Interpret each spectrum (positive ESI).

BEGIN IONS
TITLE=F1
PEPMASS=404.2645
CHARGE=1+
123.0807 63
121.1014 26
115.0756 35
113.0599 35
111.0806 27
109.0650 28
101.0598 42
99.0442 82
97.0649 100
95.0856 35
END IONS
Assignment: Likely formula C20H34O7 ([M+NH4]+, ion C20H38NO7+). RT 3.7 min.
Peaks:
m/z 95.0856 C7H11+
m/z 97.0649 C6H9O+
m/z 99.0442 C5H7O2+
m/z 101.0598 C5H9O2+
m/z 109.0650 C7H9O+
m/z 111.0806 C7H11O+
m/z 113.0599 C6H9O2+
m/z 115.0756 C6H11O2+

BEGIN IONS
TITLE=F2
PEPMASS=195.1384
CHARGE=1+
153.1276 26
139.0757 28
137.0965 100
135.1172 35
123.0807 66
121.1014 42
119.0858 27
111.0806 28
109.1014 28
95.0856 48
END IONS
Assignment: Likely formula C12H18O2 ([M+H]+, ion C12H19O2+). RT 3.8 min.
Peaks:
m/z 95.0856 C7H11+
m/z 109.1014 C8H13+ (loss of C4H6O2)
m/z 111.0806 C7H11O+ (loss of C5H8O)
m/z 119.0858 C9H11+ (loss of C3H8O2)
m/z 135.1172 C10H15+ (loss of C2H4O2)
m/z 139.0757 C8H11O2+ (loss of C4H8)
m/z 153.1276 C10H17O+ (loss of C2H2O)

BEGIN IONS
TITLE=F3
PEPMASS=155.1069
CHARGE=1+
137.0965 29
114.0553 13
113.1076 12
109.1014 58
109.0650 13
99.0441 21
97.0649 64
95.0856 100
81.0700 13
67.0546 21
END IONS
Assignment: Ion formula C9H15O2+; adduct and structure open. RT 4.1 min.
Peaks:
m/z 67.0546 C5H7+ (loss of C4H8O2)
m/z 81.0700 C6H9+ (loss of C3H6O2)
m/z 95.0856 C7H11+ (loss of C2H4O2)
m/z 97.0649 C6H9O+ (loss of C3H6O)
m/z 99.0441 C5H7O2+ (loss of C4H8)
m/z 109.0650 C7H9O+ (loss of C2H6O)
m/z 109.1014 C8H13+ (loss of CH2O2)

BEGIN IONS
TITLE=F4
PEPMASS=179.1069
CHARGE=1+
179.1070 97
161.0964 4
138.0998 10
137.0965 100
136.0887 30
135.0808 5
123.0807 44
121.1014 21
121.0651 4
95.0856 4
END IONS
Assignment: Ion formula C11H15O2+; adduct and structure open. RT 3.8 min.
Peaks:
m/z 135.0808 C9H11O+ (loss of C2H4O)
m/z 136.0887 C9H12O+•
m/z 179.1070 C11H15O2+ (precursor)

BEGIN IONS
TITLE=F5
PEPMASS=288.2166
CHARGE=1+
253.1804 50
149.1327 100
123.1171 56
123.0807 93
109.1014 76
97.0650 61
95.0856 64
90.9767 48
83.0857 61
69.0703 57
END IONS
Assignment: Likely formula C15H26O4 ([M+NH4]+, ion C15H30NO4+). RT 4.2 min.
Peaks:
m/z 69.0703 C5H9+
m/z 83.0857 C6H11+
m/z 95.0856 C7H11+
m/z 97.0650 C6H9O+
m/z 109.1014 C8H13+
m/z 123.1171 C9H15+
m/z 149.1327 C11H17+
m/z 253.1804 C15H25O3+ (loss of H2O + NH3)

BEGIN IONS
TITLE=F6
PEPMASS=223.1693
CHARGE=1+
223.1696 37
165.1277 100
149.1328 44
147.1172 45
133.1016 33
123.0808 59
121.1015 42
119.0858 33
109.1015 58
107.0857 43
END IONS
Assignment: Ion formula C14H23O2+; adduct and structure open. RT 4.1 min.
Peaks:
m/z 107.0857 C8H11+
m/z 109.1015 C8H13+
m/z 119.0858 C9H11+
m/z 133.1016 C10H13+ (loss of C4H10O2)
m/z 147.1172 C11H15+ (loss of C3H8O2)
m/z 149.1328 C11H17+ (loss of C3H6O2)
m/z 165.1277 C11H17O+ (loss of C3H6O)
m/z 223.1696 C14H23O2+ (precursor)

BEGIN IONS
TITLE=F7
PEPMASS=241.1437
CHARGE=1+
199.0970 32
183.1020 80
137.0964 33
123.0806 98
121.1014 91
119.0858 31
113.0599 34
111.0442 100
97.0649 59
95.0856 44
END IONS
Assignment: Likely formula C13H20O4 ([M+H]+, ion C13H21O4+). RT 3.7 min.
Peaks:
m/z 95.0856 C7H11+
m/z 97.0649 C6H9O+
m/z 111.0442 C6H7O2+
m/z 113.0599 C6H9O2+
m/z 119.0858 C9H11+
m/z 183.1020 C10H15O3+ (loss of C3H6O)
m/z 199.0970 C10H15O4+ (loss of C3H6)

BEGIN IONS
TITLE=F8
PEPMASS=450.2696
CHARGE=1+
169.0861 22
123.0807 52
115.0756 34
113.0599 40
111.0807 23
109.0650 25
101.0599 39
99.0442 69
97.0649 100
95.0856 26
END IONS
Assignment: Likely formula C21H36O9 ([M+NH4]+, ion C21H40NO9+). RT 3.7 min.
Peaks:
m/z 95.0856 C7H11+
m/z 97.0649 C6H9O+
m/z 99.0442 C5H7O2+
m/z 101.0599 C5H9O2+
m/z 109.0650 C7H9O+
m/z 111.0807 C7H11O+
m/z 113.0599 C6H9O2+
m/z 115.0756 C6H11O2+
m/z 169.0861 C9H13O3+

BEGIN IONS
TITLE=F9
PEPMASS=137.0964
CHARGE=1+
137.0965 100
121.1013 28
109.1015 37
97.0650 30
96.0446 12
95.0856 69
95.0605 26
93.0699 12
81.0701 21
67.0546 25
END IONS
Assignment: Ion formula C9H13O+; adduct and structure open. RT 4.1 min.
Peaks:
m/z 67.0546 C5H7+ (loss of C4H6O)
m/z 81.0701 C6H9+ (loss of C3H4O)
m/z 93.0699 C7H9+ (loss of C2H4O)
m/z 95.0856 C7H11+ (loss of C2H2O)
m/z 97.0650 C6H9O+ (loss of C3H4)
m/z 109.1015 C8H13+ (loss of CO)

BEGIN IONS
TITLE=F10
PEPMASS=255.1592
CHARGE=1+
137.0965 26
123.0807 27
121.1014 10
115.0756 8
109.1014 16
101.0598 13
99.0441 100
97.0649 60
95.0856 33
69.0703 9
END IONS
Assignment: Ion formula C14H23O4+; adduct and structure open. RT 3.9 min.
Peaks:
m/z 69.0703 C5H9+
m/z 95.0856 C7H11+
m/z 97.0649 C6H9O+
m/z 99.0441 C5H7O2+
m/z 101.0598 C5H9O2+
m/z 109.1014 C8H13+
m/z 115.0756 C6H11O2+

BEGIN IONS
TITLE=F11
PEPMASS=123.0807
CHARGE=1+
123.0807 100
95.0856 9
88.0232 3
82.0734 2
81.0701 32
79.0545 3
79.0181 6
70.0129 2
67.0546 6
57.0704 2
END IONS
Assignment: Ion formula C8H11O+; adduct and structure open. May be an in-source fragment of F6. RT 4.1 min.
Peaks:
m/z 57.0704 C4H9+ (loss of C4H2O)
m/z 67.0546 C5H7+ (loss of C3H4O)
m/z 79.0181 C5H3O+ (loss of C3H8)
m/z 79.0545 C6H7+ (loss of C2H4O)
m/z 81.0701 C6H9+ (loss of C2H2O)
m/z 95.0856 C7H11+ (loss of CO)

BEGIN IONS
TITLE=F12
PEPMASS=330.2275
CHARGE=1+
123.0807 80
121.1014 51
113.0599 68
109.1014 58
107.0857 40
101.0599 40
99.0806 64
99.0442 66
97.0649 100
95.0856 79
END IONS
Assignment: Likely formula C17H28O5 ([M+NH4]+, ion C17H32NO5+). RT 4.2 min.
Peaks:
m/z 95.0856 C7H11+
m/z 97.0649 C6H9O+
m/z 99.0442 C5H7O2+
m/z 99.0806 C6H11O+
m/z 101.0599 C5H9O2+
m/z 107.0857 C8H11+
m/z 109.1014 C8H13+
m/z 113.0599 C6H9O2+

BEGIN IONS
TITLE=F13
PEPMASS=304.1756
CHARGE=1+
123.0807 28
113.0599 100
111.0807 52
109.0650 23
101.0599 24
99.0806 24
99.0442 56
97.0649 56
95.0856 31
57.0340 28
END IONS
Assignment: Likely formula C14H22O6 ([M+NH4]+, ion C14H26NO6+). RT 3.7 min.
Peaks:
m/z 57.0340 C3H5O+
m/z 95.0856 C7H11+
m/z 97.0649 C6H9O+
m/z 99.0442 C5H7O2+
m/z 99.0806 C6H11O+
m/z 101.0599 C5H9O2+
m/z 109.0650 C7H9O+
m/z 111.0807 C7H11O+
m/z 113.0599 C6H9O2+

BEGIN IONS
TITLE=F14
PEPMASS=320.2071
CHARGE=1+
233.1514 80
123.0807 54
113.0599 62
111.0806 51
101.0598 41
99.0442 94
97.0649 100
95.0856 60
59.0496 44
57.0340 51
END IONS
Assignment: Ion formula C15H30NO6+; adduct and structure open. Another ion of the same compound would help confirm this. RT 3.8 min.
Peaks:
m/z 57.0340 C3H5O+
m/z 59.0496 C3H7O+
m/z 95.0856 C7H11+
m/z 97.0649 C6H9O+
m/z 99.0442 C5H7O2+
m/z 101.0598 C5H9O2+
m/z 111.0806 C7H11O+
m/z 113.0599 C6H9O2+

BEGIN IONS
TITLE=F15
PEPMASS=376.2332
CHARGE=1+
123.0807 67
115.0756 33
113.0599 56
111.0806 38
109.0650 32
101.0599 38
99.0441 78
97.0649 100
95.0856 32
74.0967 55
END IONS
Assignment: Ion formula C18H34NO7+; adduct and structure open. RT 3.8 min.
Peaks:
m/z 95.0856 C7H11+
m/z 97.0649 C6H9O+
m/z 99.0441 C5H7O2+
m/z 101.0599 C5H9O2+
m/z 109.0650 C7H9O+
m/z 111.0806 C7H11O+
m/z 113.0599 C6H9O2+
m/z 115.0756 C6H11O2+

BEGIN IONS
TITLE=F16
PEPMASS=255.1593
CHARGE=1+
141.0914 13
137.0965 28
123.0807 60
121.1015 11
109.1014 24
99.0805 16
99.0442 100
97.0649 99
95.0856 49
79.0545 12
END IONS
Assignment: Ion formula C14H23O4+; adduct and structure open. RT 4.2 min.
Peaks:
m/z 79.0545 C6H7+
m/z 95.0856 C7H11+
m/z 97.0649 C6H9O+
m/z 99.0442 C5H7O2+
m/z 99.0805 C6H11O+
m/z 109.1014 C8H13+
m/z 141.0914 C8H13O2+

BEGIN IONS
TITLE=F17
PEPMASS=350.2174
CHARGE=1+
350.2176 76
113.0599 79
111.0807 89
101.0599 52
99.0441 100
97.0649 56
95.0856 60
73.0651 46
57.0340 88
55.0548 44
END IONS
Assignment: Likely formula C16H28O7 ([M+NH4]+, ion C16H32NO7+). RT 3.8 min.
Peaks:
m/z 55.0548 C4H7+
m/z 57.0340 C3H5O+
m/z 73.0651 C4H9O+
m/z 95.0856 C7H11+
m/z 97.0649 C6H9O+
m/z 99.0441 C5H7O2+
m/z 101.0599 C5H9O2+
m/z 111.0807 C7H11O+
m/z 113.0599 C6H9O2+
m/z 350.2176 C16H32NO7+ (precursor)

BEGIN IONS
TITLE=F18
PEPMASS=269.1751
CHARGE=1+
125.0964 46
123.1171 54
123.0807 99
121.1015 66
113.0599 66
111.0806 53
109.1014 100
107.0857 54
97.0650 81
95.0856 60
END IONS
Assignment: Ion formula C15H25O4+; adduct and structure open. RT 4.1 min.
Peaks:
m/z 95.0856 C7H11+
m/z 97.0650 C6H9O+
m/z 107.0857 C8H11+
m/z 109.1014 C8H13+
m/z 111.0806 C7H11O+
m/z 113.0599 C6H9O2+
m/z 123.1171 C9H15+
m/z 125.0964 C8H13O+

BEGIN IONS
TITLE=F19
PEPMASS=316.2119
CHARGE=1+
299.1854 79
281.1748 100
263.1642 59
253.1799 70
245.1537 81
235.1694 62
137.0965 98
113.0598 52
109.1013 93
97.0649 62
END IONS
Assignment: Ion formula C16H30NO5+; adduct and structure open. RT 3.7 min.
Peaks:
m/z 97.0649 C6H9O+
m/z 109.1013 C8H13+
m/z 113.0598 C6H9O2+
m/z 235.1694 C15H23O2+ (loss of CH7NO3)
m/z 245.1537 C16H21O2+ (loss of H9NO3)
m/z 253.1799 C15H25O3+ (loss of CH5NO2)
m/z 263.1642 C16H23O3+ (loss of 2 H2O + NH3)
m/z 281.1748 C16H25O4+ (loss of H2O + NH3)
m/z 299.1854 C16H27O5+ (loss of NH3)

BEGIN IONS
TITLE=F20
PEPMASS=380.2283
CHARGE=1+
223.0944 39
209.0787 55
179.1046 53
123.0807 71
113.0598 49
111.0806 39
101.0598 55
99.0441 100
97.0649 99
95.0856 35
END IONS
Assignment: Likely formula C17H30O8 ([M+NH4]+, ion C17H34NO8+). RT 3.7 min.
Peaks:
m/z 95.0856 C7H11+
m/z 97.0649 C6H9O+
m/z 99.0441 C5H7O2+
m/z 101.0598 C5H9O2+
m/z 111.0806 C7H11O+
m/z 113.0598 C6H9O2+

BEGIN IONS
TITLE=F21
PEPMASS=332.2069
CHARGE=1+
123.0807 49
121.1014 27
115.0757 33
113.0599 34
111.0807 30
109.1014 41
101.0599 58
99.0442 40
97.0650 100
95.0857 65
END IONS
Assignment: Likely formula C16H26O6 ([M+NH4]+, ion C16H30NO6+). RT 4.1 min.
Peaks:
m/z 95.0857 C7H11+
m/z 97.0650 C6H9O+
m/z 99.0442 C5H7O2+
m/z 101.0599 C5H9O2+
m/z 109.1014 C8H13+
m/z 111.0807 C7H11O+
m/z 113.0599 C6H9O2+
m/z 115.0757 C6H11O2+

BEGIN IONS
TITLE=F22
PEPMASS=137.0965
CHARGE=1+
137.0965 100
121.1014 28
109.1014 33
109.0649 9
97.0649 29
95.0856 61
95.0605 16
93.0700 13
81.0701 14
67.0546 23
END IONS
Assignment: Ion formula C9H13O+; adduct and structure open. RT 3.8 min.
Peaks:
m/z 67.0546 C5H7+ (loss of C4H6O)
m/z 81.0701 C6H9+ (loss of C3H4O)
m/z 93.0700 C7H9+ (loss of C2H4O)
m/z 95.0856 C7H11+ (loss of C2H2O)
m/z 97.0649 C6H9O+ (loss of C3H4)
m/z 109.0649 C7H9O+ (loss of C2H4)
m/z 109.1014 C8H13+ (loss of CO)

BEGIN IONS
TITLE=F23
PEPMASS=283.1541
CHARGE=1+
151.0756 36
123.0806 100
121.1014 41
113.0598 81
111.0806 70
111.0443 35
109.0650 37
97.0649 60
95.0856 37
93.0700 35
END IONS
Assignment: Ion formula C15H23O5+; adduct and structure open. RT 3.8 min.
Peaks:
m/z 93.0700 C7H9+
m/z 95.0856 C7H11+
m/z 97.0649 C6H9O+
m/z 109.0650 C7H9O+
m/z 111.0443 C6H7O2+
m/z 111.0806 C7H11O+
m/z 113.0598 C6H9O2+
m/z 151.0756 C9H11O2+

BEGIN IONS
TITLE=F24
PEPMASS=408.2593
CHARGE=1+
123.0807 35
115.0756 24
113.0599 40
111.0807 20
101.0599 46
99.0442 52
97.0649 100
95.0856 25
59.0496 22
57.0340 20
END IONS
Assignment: Likely formula C19H34O8 ([M+NH4]+, ion C19H38NO8+). RT 3.9 min.
Peaks:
m/z 57.0340 C3H5O+
m/z 59.0496 C3H7O+
m/z 95.0856 C7H11+
m/z 97.0649 C6H9O+
m/z 99.0442 C5H7O2+
m/z 101.0599 C5H9O2+
m/z 111.0807 C7H11O+
m/z 113.0599 C6H9O2+
m/z 115.0756 C6H11O2+

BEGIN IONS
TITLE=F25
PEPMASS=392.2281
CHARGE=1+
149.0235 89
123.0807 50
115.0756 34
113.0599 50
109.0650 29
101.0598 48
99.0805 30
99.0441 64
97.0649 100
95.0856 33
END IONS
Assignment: Likely formula C18H30O8 ([M+NH4]+, ion C18H34NO8+). RT 3.7 min.
Peaks:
m/z 95.0856 C7H11+
m/z 97.0649 C6H9O+
m/z 99.0441 C5H7O2+
m/z 99.0805 C6H11O+
m/z 101.0598 C5H9O2+
m/z 109.0650 C7H9O+
m/z 113.0599 C6H9O2+
m/z 115.0756 C6H11O2+
m/z 149.0235 C8H5O3+

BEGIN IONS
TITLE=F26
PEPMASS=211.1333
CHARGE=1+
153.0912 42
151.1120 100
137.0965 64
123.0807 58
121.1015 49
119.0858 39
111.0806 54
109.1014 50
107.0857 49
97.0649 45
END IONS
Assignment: Ion formula C12H19O3+; adduct and structure open. RT 4.0 min.
Peaks:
m/z 97.0649 C6H9O+
m/z 107.0857 C8H11+
m/z 109.1014 C8H13+
m/z 111.0806 C7H11O+
m/z 119.0858 C9H11+ (loss of C3H8O3)
m/z 151.1120 C10H15O+ (loss of C2H4O2)
m/z 153.0912 C9H13O2+ (loss of C3H6O)

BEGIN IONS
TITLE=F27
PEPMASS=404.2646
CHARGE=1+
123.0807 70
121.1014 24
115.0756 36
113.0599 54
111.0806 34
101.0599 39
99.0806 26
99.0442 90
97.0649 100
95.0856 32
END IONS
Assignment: Likely formula C20H34O7 ([M+NH4]+, ion C20H38NO7+). RT 4.0 min.
Peaks:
m/z 95.0856 C7H11+
m/z 97.0649 C6H9O+
m/z 99.0442 C5H7O2+
m/z 99.0806 C6H11O+
m/z 101.0599 C5H9O2+
m/z 111.0806 C7H11O+
m/z 113.0599 C6H9O2+
m/z 115.0756 C6H11O2+

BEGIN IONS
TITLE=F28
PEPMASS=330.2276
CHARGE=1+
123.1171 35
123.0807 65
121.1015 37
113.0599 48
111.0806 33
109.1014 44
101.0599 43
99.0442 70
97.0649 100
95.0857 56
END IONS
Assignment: Likely formula C17H28O5 ([M+NH4]+, ion C17H32NO5+). RT 3.9 min.
Peaks:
m/z 95.0857 C7H11+
m/z 97.0649 C6H9O+
m/z 99.0442 C5H7O2+
m/z 101.0599 C5H9O2+
m/z 109.1014 C8H13+
m/z 111.0806 C7H11O+
m/z 113.0599 C6H9O2+
m/z 123.1171 C9H15+

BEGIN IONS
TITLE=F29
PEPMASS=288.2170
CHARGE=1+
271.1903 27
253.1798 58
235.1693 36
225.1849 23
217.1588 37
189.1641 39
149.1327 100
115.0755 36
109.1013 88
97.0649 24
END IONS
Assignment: Ion formula C15H30NO4+; adduct and structure open. RT 4.0 min.
Peaks:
m/z 97.0649 C6H9O+
m/z 109.1013 C8H13+
m/z 115.0755 C6H11O2+
m/z 149.1327 C11H17+
m/z 189.1641 C14H21+ (loss of CH9NO4)
m/z 217.1588 C15H21O+ (loss of H9NO3)
m/z 225.1849 C14H25O2+ (loss of CH5NO2)
m/z 235.1693 C15H23O2+ (loss of 2 H2O + NH3)
m/z 253.1798 C15H25O3+ (loss of H2O + NH3)
m/z 271.1903 C15H27O4+ (loss of NH3)

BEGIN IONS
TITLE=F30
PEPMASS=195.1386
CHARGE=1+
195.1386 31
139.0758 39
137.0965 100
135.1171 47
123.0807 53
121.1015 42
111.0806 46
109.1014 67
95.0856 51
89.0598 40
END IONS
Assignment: Likely formula C12H18O2 ([M+H]+, ion C12H19O2+). RT 4.2 min.
Peaks:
m/z 95.0856 C7H11+
m/z 109.1014 C8H13+ (loss of C4H6O2)
m/z 111.0806 C7H11O+ (loss of C5H8O)
m/z 135.1171 C10H15+ (loss of C2H4O2)
m/z 139.0758 C8H11O2+ (loss of C4H8)
m/z 195.1386 C12H19O2+ (precursor)

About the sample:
Species: Mus musculus
Instrument: Q Exactive
Material: feces
Treatment: mono-colonized with Closhidium histolytica
Title: Mono-Colonized GF Reporter Mice
